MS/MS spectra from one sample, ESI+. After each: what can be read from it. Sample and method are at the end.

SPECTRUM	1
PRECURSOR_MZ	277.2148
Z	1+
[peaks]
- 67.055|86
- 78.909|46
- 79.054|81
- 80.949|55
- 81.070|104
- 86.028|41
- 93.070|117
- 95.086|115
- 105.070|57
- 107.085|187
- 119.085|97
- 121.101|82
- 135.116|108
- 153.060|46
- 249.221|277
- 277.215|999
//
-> Ion formula C18H29O2+; adduct and structure open. RT = 6.7 min

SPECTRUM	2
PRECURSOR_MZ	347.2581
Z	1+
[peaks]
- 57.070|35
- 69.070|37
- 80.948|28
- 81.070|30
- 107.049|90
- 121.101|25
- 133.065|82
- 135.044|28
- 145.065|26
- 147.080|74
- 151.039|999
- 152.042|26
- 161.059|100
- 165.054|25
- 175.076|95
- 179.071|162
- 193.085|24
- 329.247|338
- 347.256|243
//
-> Ion C22H35O3+, likely [M+H]+ of C22H34O3; structure open. Likely class: Benzene and substituted derivatives. RT = 6.8 min.
Chance of each structure for C22H34O3 [M+H]+: 30% Ginkgolic acid, CCCCCCC=CCCCCCCCc1cccc(O)c1C(=O)O; 70% other

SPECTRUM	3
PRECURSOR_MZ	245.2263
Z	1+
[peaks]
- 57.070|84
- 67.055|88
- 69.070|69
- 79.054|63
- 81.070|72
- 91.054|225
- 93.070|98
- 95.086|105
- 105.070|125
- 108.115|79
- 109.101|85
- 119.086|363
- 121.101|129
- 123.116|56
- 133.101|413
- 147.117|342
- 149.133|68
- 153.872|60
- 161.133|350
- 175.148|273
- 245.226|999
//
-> Ion formula C18H29+; adduct and structure open. RT = 6.7 min

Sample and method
Organism: Homo sapiens
Mass spectrometer: Q Exactive
Preparation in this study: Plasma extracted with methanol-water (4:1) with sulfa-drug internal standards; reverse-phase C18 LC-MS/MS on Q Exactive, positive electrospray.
Time: Visit1
Material: blood plasma
Sampling clock time: 17:20
Method: C18 positive mode Q Exactive
Clinical group: sleep deprivation
Extract: methanol-water (4:1)
Dataset: ONR Primary - Human-Plasma
Keywords: GNPS, metabolomics, sleep, humans
MassIVE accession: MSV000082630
